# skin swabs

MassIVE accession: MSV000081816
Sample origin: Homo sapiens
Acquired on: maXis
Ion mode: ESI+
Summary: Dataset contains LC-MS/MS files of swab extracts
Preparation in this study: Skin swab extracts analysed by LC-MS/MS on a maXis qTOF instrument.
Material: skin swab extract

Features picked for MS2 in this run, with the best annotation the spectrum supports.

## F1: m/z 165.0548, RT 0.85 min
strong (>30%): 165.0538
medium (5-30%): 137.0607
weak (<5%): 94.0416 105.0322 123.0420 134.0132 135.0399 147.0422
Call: The ion is C9H9O3+.
Peak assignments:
  105.0322 = C7H5O+ loss of C2H4O2
  123.0420 = C7H7O2+ loss of C2H2O
  137.0607 = C8H9O2+ loss of CO
  147.0422 = C9H7O2+ loss of H2O
  165.0538 = C9H9O3+ (precursor)

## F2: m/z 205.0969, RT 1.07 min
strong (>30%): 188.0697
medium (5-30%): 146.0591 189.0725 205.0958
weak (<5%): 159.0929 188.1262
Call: Putatively Tryptophan (C11H12N2O2, [M+H]+): NC(Cc1c[nH]c2ccccc12)C(=O)O Ambiguous: O=C(O)CNCc1c[nH]c2ccccc12 fits too.
Peak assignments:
  146.0591 = C9H8NO+ loss of C2H5NO
  159.0929 = C10H11N2+ loss of CH2O2
  188.0697 = C11H10NO2+ loss of NH3
  205.0958 = C11H13N2O2+ (precursor)

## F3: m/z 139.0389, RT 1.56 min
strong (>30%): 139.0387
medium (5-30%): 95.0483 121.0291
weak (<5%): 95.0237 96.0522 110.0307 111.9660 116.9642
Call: Likely formula C7H6O3 ([M+H]+, ion C7H7O3+).
Peak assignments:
  95.0483 = C6H7O+ loss of CO2
  121.0291 = C7H5O2+ loss of H2O
  139.0387 = C7H7O3+ (precursor)

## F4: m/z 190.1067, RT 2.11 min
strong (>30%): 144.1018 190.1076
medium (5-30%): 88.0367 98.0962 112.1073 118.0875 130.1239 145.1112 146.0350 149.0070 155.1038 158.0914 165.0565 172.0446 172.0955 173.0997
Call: The ion is C8H16NO4+. Likely class: Carboxylic acids and derivatives. May be an in-source fragment.
Peak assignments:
  98.0962 = C6H12N+ loss of C2H4O4
  118.0875 = C5H12NO2+ loss of C3H4O2
  144.1018 = C7H14NO2+ loss of CH2O2
  172.0955 = C8H14NO3+ loss of H2O
  190.1076 = C8H16NO4+ (precursor)

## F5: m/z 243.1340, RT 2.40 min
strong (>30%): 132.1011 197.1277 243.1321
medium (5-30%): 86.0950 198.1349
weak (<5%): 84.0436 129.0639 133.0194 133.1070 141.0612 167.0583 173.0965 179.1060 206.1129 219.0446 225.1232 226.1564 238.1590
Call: The ion is C11H19N2O4+.
Peak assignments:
  84.0436 = C4H6NO+
  86.0950 = C5H12N+
  129.0639 = C5H9N2O2+
  132.1011 = C6H14NO2+
  197.1277 = C10H17N2O2+ loss of CH2O2
  225.1232 = C11H17N2O3+ loss of H2O
  243.1321 = C11H19N2O4+ (precursor)

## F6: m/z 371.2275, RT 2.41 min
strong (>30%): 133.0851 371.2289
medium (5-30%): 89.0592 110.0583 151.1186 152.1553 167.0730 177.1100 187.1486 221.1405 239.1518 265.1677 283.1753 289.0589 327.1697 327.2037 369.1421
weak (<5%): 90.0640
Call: The ion is C16H35O9+.
Peak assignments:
  89.0592 = C4H9O2+
  133.0851 = C6H13O3+
  177.1100 = C8H17O4+
  187.1486 = C14H19+
  221.1405 = C10H21O5+
  283.1753 = C12H27O7+ loss of C4H8O2
  327.2037 = C14H31O8+ loss of C2H4O
  371.2289 = C16H35O9+ (precursor)

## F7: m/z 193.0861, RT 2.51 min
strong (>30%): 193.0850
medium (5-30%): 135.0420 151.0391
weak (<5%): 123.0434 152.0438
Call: The ion is C11H13O3+.
Peak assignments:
  135.0420 = C8H7O2+ loss of C3H6O
  151.0391 = C8H7O3+ loss of C3H6
  193.0850 = C11H13O3+ (precursor)

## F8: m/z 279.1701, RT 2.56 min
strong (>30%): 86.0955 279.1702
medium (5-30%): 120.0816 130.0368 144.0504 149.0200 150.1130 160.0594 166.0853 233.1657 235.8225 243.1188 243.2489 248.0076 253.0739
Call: Likely formula C15H22N2O3 ([M+H]+, ion C15H23N2O3+). Likely class: Carboxylic acids and derivatives.
Ranked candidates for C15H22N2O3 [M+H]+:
  H-Leu-Phe-OH, CC(C)CC(N)C(=O)NC(Cc1ccccc1)C(=O)O (14%)
  H-Ile-Phe, CCC(C)C(N)C(=O)NC(Cc1ccccc1)C(=O)O (6%)
  2-(2-aminohexanoylamino)-3-phenylpropanoic acid, CCCCC(N)C(=O)NC(Cc1ccccc1)C(=O)O (3%)
  not listed (77%)
Peak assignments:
  86.0955 = C5H12N+
  120.0816 = C8H10N+
  150.1130 = C6H16NO3+
  166.0853 = C9H12NO2+
  233.1657 = C14H21N2O+ loss of CH2O2
  279.1702 = C15H23N2O3+ (precursor)

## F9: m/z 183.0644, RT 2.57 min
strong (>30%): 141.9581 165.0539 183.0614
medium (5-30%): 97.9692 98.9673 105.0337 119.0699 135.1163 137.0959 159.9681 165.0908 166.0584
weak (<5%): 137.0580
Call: Likely formula C9H10O4 ([M+H]+, ion C9H11O4+).
Ranked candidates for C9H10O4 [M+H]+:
  3,5-Dihydroxyphenylpropionoic acid, O=C(O)CCc1cc(O)cc(O)c1 (30%)
  Dihydrocaffeic acid, O=C(O)CCc1ccc(O)c(O)c1 (5%)
  not listed (65%)
Peak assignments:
  105.0337 = C7H5O+ loss of C2H6O3
  137.0580 = C8H9O2+ loss of CH2O2
  165.0539 = C9H9O3+ loss of H2O

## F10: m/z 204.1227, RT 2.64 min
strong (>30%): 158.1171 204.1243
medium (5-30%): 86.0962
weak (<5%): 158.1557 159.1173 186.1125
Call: The ion is C9H18NO4+. Likely class: Carboxylic acids and derivatives.
Peak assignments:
  86.0962 = C5H12N+
  158.1171 = C8H16NO2+ loss of CH2O2
  204.1243 = C9H18NO4+ (precursor)

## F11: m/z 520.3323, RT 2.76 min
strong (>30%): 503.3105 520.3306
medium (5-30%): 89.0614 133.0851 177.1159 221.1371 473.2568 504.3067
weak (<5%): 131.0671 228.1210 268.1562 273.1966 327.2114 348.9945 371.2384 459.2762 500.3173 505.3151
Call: The ion is C22H50NO12+. Likely class: Organooxygen compounds.
Peak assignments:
  89.0614 = C4H9O2+
  133.0851 = C6H13O3+
  221.1371 = C10H21O5+
  228.1210 = C11H18NO4+
  371.2384 = C20H35O6+
  459.2762 = C20H43O11+ loss of C2H7NO
  503.3105 = C22H47O12+ loss of NH3
  504.3067 = C21H46NO12+ loss of CH4
  520.3306 = C22H50NO12+ (precursor)

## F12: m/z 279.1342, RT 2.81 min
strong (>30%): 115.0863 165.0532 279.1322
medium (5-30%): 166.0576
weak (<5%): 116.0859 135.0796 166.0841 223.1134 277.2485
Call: The ion is C14H19N2O4+. Another ion of the same compound would help confirm this.
Peak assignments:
  115.0863 = C5H11N2O+
  165.0532 = C9H9O3+
  279.1322 = C14H19N2O4+ (precursor)

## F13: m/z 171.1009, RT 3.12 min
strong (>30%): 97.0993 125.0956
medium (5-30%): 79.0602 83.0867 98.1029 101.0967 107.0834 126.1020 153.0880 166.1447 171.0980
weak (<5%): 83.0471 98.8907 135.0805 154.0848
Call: The ion is C9H15O3+.
Peak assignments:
  83.0867 = C6H11+ loss of C3H4O3
  97.0993 = C7H13+ loss of C2H2O3
  101.0967 = C6H13O+ loss of C3H2O2
  125.0956 = C8H13O+ loss of CH2O2
  135.0805 = C9H11O+ loss of 2 H2O

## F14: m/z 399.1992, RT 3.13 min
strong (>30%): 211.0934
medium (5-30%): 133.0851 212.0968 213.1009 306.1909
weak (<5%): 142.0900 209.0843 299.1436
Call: The ion is C18H32NaO8+. Another ion of the same compound would help confirm this.
Peak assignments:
  133.0851 = C6H13O3+
  211.0934 = C9H16NaO4+

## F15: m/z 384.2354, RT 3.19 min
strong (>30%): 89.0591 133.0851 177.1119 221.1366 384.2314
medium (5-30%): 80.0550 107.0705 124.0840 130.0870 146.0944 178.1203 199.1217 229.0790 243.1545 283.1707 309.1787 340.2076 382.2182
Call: Likely formula C18H35NO6 ([M+Na]+, ion C18H35NNaO6+). Likely class: Carboxylic acids and derivatives. Another ion of the same compound would help confirm this.
Peak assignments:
  89.0591 = C4H9O2+
  107.0705 = C4H11O3+
  130.0870 = C6H12NO2+
  133.0851 = C6H13O3+
  177.1119 = C8H17O4+
  178.1203 = C9H17NNaO+
  221.1366 = C10H21O5+
  243.1545 = C11H24NaO4+
  384.2314 = C18H35NNaO6+ (precursor)

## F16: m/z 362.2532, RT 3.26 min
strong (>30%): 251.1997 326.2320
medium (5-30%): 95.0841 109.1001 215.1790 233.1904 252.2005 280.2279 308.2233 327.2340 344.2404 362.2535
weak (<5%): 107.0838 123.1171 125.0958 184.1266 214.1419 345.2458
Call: Likely formula C18H35NO6 ([M+H]+, ion C18H36NO6+).
Ranked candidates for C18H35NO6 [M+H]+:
  O=C(O)CNC(=O)CCCCCCCC(O)C(O)CCCCCCO (in silico) (17%)
  not listed (83%)
Peak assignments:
  95.0841 = C7H11+
  107.0838 = C8H11+
  109.1001 = C8H13+
  123.1171 = C9H15+
  215.1790 = C16H23+
  233.1904 = C16H25O+
  251.1997 = C16H27O2+
  280.2279 = C17H30NO2+ loss of CH6O4
  308.2233 = C18H30NO3+ loss of 3 H2O
  326.2320 = C18H32NO4+ loss of 2 H2O
  344.2404 = C18H34NO5+ loss of H2O
  362.2535 = C18H36NO6+ (precursor)

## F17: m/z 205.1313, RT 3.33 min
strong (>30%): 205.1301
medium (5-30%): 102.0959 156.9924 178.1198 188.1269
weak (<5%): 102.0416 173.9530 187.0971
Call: The ion is C10H18N2NaO+. Another ion of the same compound would help confirm this.
Peak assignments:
  178.1198 = C9H17NNaO+ loss of HCN
  205.1301 = C10H18N2NaO+ (precursor)

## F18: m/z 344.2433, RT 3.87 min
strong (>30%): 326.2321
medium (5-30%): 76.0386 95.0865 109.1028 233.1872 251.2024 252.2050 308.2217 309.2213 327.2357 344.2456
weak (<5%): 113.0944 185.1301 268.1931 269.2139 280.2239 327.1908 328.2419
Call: Likely formula C18H33NO5 ([M+H]+, ion C18H34NO5+).
Peak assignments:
  76.0386 = C2H6NO2+
  95.0865 = C7H11+
  109.1028 = C8H13+
  113.0944 = C7H13O+
  233.1872 = C16H25O+
  251.2024 = C16H27O2+ loss of C2H7NO3
  269.2139 = C16H29O3+ loss of C2H5NO2
  308.2217 = C18H30NO3+ loss of 2 H2O
  326.2321 = C18H32NO4+ loss of H2O
  344.2456 = C18H34NO5+ (precursor)

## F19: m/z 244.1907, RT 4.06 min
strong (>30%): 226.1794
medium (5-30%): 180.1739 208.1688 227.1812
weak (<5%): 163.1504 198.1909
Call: Likely formula C13H25NO3 ([M+H]+, ion C13H26NO3+).
Peak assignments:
  180.1739 = C12H22N+ loss of CH2O2 + H2O
  208.1688 = C13H22NO+ loss of 2 H2O
  226.1794 = C13H24NO2+ loss of H2O

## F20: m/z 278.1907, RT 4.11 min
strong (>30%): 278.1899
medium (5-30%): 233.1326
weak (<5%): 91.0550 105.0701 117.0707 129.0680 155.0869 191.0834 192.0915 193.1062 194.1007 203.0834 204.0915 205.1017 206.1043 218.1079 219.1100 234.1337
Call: The ion is C20H24N+. Likely class: Dibenzocycloheptenes.
Peak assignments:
  91.0550 = C7H7+
  105.0701 = C8H9+
  117.0707 = C9H9+
  129.0680 = C10H9+
  155.0869 = C12H11+
  191.0834 = C15H11+ loss of C5H13N
  205.1017 = C16H13+ loss of C4H11N
  233.1326 = C18H17+ loss of C2H7N
  278.1899 = C20H24N+ (precursor)

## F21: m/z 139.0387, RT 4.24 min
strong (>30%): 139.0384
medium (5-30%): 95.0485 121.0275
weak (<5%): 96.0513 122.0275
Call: Likely formula C7H6O3 ([M+H]+, ion C7H7O3+).
Peak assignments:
  95.0485 = C6H7O+ loss of CO2
  121.0275 = C7H5O2+ loss of H2O
  139.0384 = C7H7O3+ (precursor)

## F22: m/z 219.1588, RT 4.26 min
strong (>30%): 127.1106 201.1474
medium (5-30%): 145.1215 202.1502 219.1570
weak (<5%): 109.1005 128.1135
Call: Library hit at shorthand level: MG 8:0 | C11H22O4 | [M+H]+. Branching and the place of the chain on the backbone are not determined.
Peak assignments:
  109.1005 = C8H13+
  127.1106 = C8H15O+ loss of C3H8O3
  145.1215 = C8H17O2+ loss of C3H6O2
  201.1474 = C11H21O3+ loss of H2O
  219.1570 = C11H23O4+ (precursor)

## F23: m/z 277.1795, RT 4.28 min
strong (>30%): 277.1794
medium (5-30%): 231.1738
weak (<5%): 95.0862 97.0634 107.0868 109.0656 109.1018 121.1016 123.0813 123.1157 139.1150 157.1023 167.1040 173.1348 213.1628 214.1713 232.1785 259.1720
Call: The ion is C17H25O3+.
Peak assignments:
  95.0862 = C7H11+
  97.0634 = C6H9O+
  107.0868 = C8H11+
  109.0656 = C7H9O+
  109.1018 = C8H13+
  121.1016 = C9H13+
  123.0813 = C8H11O+
  123.1157 = C9H15+
  157.1023 = C12H13+
  213.1628 = C16H21+ loss of CH2O2 + H2O
  231.1738 = C16H23O+ loss of CH2O2
  259.1720 = C17H23O2+ loss of H2O
  277.1794 = C17H25O3+ (precursor)

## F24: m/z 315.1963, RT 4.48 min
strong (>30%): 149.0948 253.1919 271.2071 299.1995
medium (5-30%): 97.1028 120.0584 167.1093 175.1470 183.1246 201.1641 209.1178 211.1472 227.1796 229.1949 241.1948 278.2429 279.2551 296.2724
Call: The ion is C20H27O3+.
Peak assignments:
  97.1028 = C7H13+
  149.0948 = C10H13O+
  175.1470 = C13H19+
  201.1641 = C15H21+
  209.1178 = C12H17O3+
  211.1472 = C16H19+
  227.1796 = C17H23+ loss of C3H4O3
  229.1949 = C17H25+ loss of C3H2O3
  241.1948 = C18H25+ loss of C2H2O3
  253.1919 = C19H25+ loss of CH2O3
  271.2071 = C19H27O+ loss of CO2

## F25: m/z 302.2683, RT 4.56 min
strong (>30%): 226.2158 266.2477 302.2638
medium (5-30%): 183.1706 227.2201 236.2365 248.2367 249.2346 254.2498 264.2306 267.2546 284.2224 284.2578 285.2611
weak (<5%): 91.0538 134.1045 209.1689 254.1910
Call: Likely formula C17H35NO3 ([M+H]+, ion C17H36NO3+).
Ranked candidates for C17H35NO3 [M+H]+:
  2-(hydroxymethyl)-6-undecylpiperidine-3,4-diol, CCCCCCCCCCCC1CC(O)C(O)C(CO)N1 (7%)
  2-dodecyl-5-(hydroxymethyl)pyrrolidine-3,4-diol, CCCCCCCCCCCCC1NC(CO)C(O)C1O (6%)
  not listed (87%)
Peak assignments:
  91.0538 = C7H7+
  226.2158 = C14H28NO+ loss of C3H8O2
  236.2365 = C16H30N+ loss of CH6O3
  248.2367 = C17H30N+ loss of 3 H2O
  254.2498 = C16H32NO+ loss of CH4O2
  266.2477 = C17H32NO+ loss of 2 H2O
  284.2578 = C17H34NO2+ loss of H2O

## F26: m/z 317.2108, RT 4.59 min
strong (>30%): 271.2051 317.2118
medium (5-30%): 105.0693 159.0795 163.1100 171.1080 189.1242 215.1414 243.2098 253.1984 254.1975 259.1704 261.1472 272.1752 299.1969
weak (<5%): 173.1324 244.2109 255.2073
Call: The ion is C20H29O3+.
Peak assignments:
  105.0693 = C8H9+
  159.0795 = C11H11O+
  163.1100 = C11H15O+
  173.1324 = C13H17+
  215.1414 = C15H19O+
  243.2098 = C18H27+ loss of C2H2O3
  259.1704 = C17H23O2+ loss of C3H6O
  261.1472 = C16H21O3+ loss of C4H8
  271.2051 = C19H27O+ loss of CH2O2
  299.1969 = C20H27O2+ loss of H2O
  317.2118 = C20H29O3+ (precursor)

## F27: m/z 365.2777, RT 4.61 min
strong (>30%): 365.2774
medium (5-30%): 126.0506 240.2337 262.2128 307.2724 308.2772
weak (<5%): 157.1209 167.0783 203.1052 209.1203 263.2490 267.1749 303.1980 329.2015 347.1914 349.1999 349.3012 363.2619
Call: Lauramidopropyl betaine, CCCCCCCCCCCC(=O)NCCC[N+](C)(C)CC(=O)[O-] or a close isomer (C19H38N2O3, [M+Na]+).
Ranked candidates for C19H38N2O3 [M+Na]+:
  Lauramidopropyl betaine, CCCCCCCCCCCC(=O)NCCC[N+](C)(C)CC(=O)[O-] (100%)
  not listed (0%)
Peak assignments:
  126.0506 = C4H9NNaO2+
  157.1209 = C9H17O2+
  167.0783 = C6H12N2NaO2+
  240.2337 = C15H30NO+
  262.2128 = C15H29NNaO+
  263.2490 = C17H31N2+
  365.2774 = C19H38N2NaO3+ (precursor)

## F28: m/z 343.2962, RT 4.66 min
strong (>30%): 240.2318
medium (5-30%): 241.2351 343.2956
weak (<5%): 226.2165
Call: The ion is C19H39N2O3+.
Peak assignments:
  240.2318 = C15H30NO+
  343.2956 = C19H39N2O3+ (precursor)

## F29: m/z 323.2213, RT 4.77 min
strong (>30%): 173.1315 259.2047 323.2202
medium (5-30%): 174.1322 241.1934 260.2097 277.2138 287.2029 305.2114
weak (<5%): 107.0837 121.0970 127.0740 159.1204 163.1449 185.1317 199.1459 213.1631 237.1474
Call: Best ion formula, uncertain: C19H31O4+.
Peak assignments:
  173.1315 = C13H17+
  241.1934 = C18H25+ loss of CH6O4
  259.2047 = C18H27O+ loss of CH2O2 + H2O
  277.2138 = C18H29O2+ loss of CH2O2
  287.2029 = C19H27O2+ loss of 2 H2O
  305.2114 = C19H29O3+ loss of H2O
  323.2202 = C19H31O4+ (precursor)
